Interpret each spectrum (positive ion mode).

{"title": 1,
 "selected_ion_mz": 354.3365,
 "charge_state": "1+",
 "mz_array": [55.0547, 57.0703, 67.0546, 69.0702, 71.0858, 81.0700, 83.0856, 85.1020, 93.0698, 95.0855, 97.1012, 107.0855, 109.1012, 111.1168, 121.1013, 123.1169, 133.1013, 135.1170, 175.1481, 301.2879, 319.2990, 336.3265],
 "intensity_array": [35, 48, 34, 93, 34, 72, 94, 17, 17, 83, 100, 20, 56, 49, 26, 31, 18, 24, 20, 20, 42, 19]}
Ion formula C22H44NO2+; adduct and structure open. Elutes at 346 s.
Fragment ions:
55.0547 C4H7+
57.0703 C4H9+
67.0546 C5H7+
69.0702 C5H9+
71.0858 C5H11+
81.0700 C6H9+
83.0856 C6H11+
85.1020 C6H13+
93.0698 C7H9+
95.0855 C7H11+
97.1012 C7H13+
107.0855 C8H11+
109.1012 C8H13+
111.1168 C8H15+
121.1013 C9H13+
123.1169 C9H15+
133.1013 C10H13+
135.1170 C10H15+
175.1481 C13H19+
301.2879 C22H37+
319.2990 C22H39O+
336.3265 C22H42NO+

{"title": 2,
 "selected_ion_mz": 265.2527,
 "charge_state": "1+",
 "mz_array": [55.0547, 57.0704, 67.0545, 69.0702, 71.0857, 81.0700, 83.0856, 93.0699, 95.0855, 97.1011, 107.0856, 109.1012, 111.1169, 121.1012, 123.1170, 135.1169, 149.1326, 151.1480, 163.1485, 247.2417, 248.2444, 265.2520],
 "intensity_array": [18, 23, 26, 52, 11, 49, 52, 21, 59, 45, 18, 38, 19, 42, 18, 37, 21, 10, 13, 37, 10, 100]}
Ion formula C18H33O+; adduct and structure open. Likely class: Fatty Acyls. Elutes at 351 s.
Fragment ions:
55.0547 C4H7+
57.0704 C4H9+
67.0545 C5H7+
69.0702 C5H9+
71.0857 C5H11+
81.0700 C6H9+
83.0856 C6H11+
93.0699 C7H9+
95.0855 C7H11+
97.1011 C7H13+
107.0856 C8H11+
109.1012 C8H13+
111.1169 C8H15+
121.1012 C9H13+
123.1170 C9H15+
135.1169 C10H15+
149.1326 C11H17+
151.1480 C11H19+
163.1485 C12H19+
247.2417 C18H31+
265.2520 C18H33O+ (precursor)

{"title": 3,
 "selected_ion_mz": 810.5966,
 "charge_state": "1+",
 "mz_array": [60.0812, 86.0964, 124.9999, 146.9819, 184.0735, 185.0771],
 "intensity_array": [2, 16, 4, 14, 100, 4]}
C46H85NO8P+; most likely C46H84NO8P as [M+H]+. No structure assigned. Likely class: Glycerophospholipids. Elutes at 363 s.
Fragment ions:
86.0964 C5H12N+
124.9999 C2H6O4P+
184.0735 C5H15NO4P+

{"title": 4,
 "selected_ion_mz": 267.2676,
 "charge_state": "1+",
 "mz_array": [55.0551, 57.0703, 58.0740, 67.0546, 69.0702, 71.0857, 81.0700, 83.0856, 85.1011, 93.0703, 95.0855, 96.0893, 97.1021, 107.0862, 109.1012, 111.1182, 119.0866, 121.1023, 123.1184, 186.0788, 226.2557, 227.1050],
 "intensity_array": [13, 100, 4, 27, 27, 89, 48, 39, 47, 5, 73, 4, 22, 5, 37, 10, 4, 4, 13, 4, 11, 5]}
Ion formula C18H35O+; adduct and structure open. Likely class: Fatty Acyls. Elutes at 363 s.
Fragment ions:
55.0551 C4H7+
57.0703 C4H9+
67.0546 C5H7+
69.0702 C5H9+
71.0857 C5H11+
81.0700 C6H9+
83.0856 C6H11+
85.1011 C6H13+
93.0703 C7H9+
95.0855 C7H11+
97.1021 C7H13+
107.0862 C8H11+
109.1012 C8H13+
111.1182 C8H15+

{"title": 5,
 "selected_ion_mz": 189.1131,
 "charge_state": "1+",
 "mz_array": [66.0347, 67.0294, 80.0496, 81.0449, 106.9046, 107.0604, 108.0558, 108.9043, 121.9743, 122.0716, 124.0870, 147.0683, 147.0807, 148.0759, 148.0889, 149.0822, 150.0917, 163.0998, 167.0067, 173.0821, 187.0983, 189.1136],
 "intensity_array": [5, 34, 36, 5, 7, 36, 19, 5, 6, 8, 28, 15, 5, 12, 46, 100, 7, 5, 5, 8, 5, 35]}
Ion formula C10H13N4+; adduct and structure open. This ion alone may not settle the call. Elutes at 365 s.
Fragment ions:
66.0347 C4H4N+
67.0294 C3H3N2+
80.0496 C5H6N+
81.0449 C4H5N2+
107.0604 C6H7N2+
108.0558 C5H6N3+
122.0716 C6H8N3+
124.0870 C6H10N3+
149.0822 C7H9N4+
173.0821 C9H9N4+
189.1136 C10H13N4+ (precursor)

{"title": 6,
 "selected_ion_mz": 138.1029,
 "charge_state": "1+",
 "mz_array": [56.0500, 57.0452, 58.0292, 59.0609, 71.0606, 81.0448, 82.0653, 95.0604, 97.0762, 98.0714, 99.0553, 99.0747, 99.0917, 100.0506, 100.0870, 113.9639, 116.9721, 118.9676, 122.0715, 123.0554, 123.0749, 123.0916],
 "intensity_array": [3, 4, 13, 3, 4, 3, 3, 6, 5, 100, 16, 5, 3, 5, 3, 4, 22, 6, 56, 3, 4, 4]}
Ion formula C7H12N3+; adduct and structure open. Elutes at 463 s.
Fragment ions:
71.0606 C3H7N2+
95.0604 C5H7N2+
97.0762 C5H9N2+
98.0714 C4H8N3+
122.0715 C6H8N3+

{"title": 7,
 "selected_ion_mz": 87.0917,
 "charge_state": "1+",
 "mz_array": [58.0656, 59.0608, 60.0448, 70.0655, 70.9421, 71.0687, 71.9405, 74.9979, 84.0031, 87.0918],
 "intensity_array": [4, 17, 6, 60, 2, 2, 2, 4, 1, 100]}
C4H11N2+; most likely C4H10N2 as [M+H]+. No structure assigned. Elutes at 465 s.
Chance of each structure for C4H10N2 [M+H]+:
0.40 Piperazine, C1CNCCN1
0.04 pyrrolidin-3-amine, NC1CCNC1
0.56 something else
Fragment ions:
58.0656 C3H8N+
59.0608 C2H7N2+
70.0655 C4H8N+
87.0918 C4H11N2+ (precursor)

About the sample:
Species: Mus musculus
MS platform: Q-Exactive
Preparation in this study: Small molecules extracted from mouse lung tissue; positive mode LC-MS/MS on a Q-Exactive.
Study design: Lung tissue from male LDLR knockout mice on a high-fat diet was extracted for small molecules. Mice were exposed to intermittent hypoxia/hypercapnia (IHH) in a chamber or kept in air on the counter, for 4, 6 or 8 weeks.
Genotype: LDLR knockout
Material: lung tissue
Time: 8 weeks
Method: positive mode LC-MS/MS, Q-Exactive
Medium: high-fat diet
Latitude and longitude as deposited: 32.84 N, 117.26 W
Treatment: air control
Setting: On counter
Title: Mouse Lung Tissue Extract
Tags: Mouse, Lung
